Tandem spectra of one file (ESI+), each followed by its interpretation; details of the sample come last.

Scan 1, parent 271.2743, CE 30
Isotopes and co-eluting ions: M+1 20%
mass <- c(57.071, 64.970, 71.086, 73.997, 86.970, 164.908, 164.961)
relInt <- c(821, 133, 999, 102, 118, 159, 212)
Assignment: C16H35N2O+; most likely C16H34N2O as [M+H]+. No structure assigned. Likely class: Organonitrogen compounds. RT 11.0 min.
Peak formulas, by exact mass: 71.086 C5H11+ | 57.071 C4H9+
Candidates for C16H34N2O [M+H]+, with the chance of each: 0.39 N,N-dioctylnitrous amide, CCCCCCCCN(CCCCCCCC)N=O | 0.11 N,N-bis(2-ethylhexyl)nitrous amide, CCCCC(CC)CN(CC(CC)CCCC)N=O | 0.50 other

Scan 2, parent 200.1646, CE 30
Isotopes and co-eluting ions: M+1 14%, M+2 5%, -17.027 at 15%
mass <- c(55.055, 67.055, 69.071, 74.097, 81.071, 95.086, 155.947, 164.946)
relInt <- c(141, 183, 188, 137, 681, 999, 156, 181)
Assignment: Ion formula C11H22NO2+; adduct and structure open. RT 10.1 min.
Peak formulas, by exact mass: 95.086 C7H11+ (loss of C4H11NO2) | 81.071 C6H9+ (loss of C5H13NO2) | 69.071 C5H9+ (loss of C6H13NO2) | 67.055 C5H7+ (loss of C6H15NO2) | 55.055 C4H7+ (loss of C7H15NO2)

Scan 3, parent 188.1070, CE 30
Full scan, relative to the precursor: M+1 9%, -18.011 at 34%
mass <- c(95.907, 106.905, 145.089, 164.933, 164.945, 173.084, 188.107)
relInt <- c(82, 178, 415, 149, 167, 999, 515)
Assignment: Ion formula C12H14NO+; adduct and structure open. RT 9.6 min.
Peak formulas, by exact mass: 188.107 C12H14NO+ precursor | 173.084 C11H11NO+• | 145.089 C10H11N+•

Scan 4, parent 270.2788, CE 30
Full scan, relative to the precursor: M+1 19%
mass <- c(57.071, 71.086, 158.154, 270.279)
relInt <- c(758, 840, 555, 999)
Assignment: C17H36NO+; most likely C17H35NO as [M+H]+. No structure assigned. RT 10.5 min.
Peak formulas, by exact mass: 270.279 C17H36NO+ precursor | 158.154 C9H20NO+ (loss of C8H16) | 71.086 C5H11+ (loss of C12H25NO) | 57.071 C4H9+
Candidates for C17H35NO [M+H]+, with the chance of each: 0.28 N,N-bis(2-ethylhexyl)formamide, CCCCC(CC)CN(C=O)CC(CC)CCCC | 0.06 N,N-dioctylformamide, CCCCCCCCN(C=O)CCCCCCCC | 0.04 N-octylnonanamide, CCCCCCCCNC(=O)CCCCCCCC | 0.62 other

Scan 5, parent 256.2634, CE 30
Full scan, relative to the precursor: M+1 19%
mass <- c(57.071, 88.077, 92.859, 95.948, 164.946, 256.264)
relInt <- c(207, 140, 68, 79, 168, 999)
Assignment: Ion formula C16H34NO+; adduct and structure open. RT 10.1 min.
Peak formulas, by exact mass: 256.264 C16H34NO+ precursor | 88.077 C4H10NO+ (loss of C12H24) | 57.071 C4H9+ (loss of C12H25NO)
Candidates for C16H33NO [M+H]+, with the chance of each: 0.47 4-Dodecylmorpholine, CCCCCCCCCCCCN1CCOCC1 | 0.04 4-dodecan-6-ylmorpholine, CCCCCCC(CCCCC)N1CCOCC1 | 0.49 other

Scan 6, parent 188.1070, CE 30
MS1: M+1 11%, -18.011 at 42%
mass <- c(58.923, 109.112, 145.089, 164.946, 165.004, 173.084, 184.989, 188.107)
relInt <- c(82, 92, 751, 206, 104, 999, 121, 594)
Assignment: Ion formula C12H14NO+; adduct and structure open. RT 10.2 min.
Peak formulas, by exact mass: 188.107 C12H14NO+ precursor | 173.084 C11H11NO+• | 145.089 C10H11N+•

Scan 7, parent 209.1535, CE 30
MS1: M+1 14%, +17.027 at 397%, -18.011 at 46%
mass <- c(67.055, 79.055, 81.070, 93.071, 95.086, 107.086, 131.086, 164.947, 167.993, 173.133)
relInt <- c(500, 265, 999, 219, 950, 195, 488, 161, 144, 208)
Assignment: Ion formula C13H21O2+; adduct and structure open. RT 10.8 min.
Peak formulas, by exact mass: 173.133 C13H17+ (loss of 2 H2O) | 131.086 C10H11+ (loss of C3H10O2) | 107.086 C8H11+ (loss of C5H10O2) | 95.086 C7H11+ (loss of C6H10O2) | 93.071 C7H9+ (loss of C6H12O2) | 81.070 C6H9+ (loss of C7H12O2) | 79.055 C6H7+ (loss of C7H14O2) | 67.055 C5H7+ (loss of C8H14O2)

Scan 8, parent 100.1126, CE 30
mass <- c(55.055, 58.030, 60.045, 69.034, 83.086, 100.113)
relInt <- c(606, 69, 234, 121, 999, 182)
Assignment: Ion formula C6H14N+; adduct and structure open. Likely class: Organonitrogen compounds. RT 10.2 min.
Peak formulas, by exact mass: 100.113 C6H14N+ precursor | 83.086 C6H11+ (loss of NH3) | 55.055 C4H7+ (loss of C2H7N)

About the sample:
Organism: Homo sapiens
Mass spectrometer: Thermo Q Exactive Orbitrap
Material: cultured cells
Strain: 5637 bladder cancer cell line
Method: positive mode, reversed phase
Time: 24 h
Sample metadata: treatment: Hypoxia plus glucose restriction; chromatography: Reversed phase; Acquity UPLC HSS T3 (150 x 2.1mm,1.8um)
Data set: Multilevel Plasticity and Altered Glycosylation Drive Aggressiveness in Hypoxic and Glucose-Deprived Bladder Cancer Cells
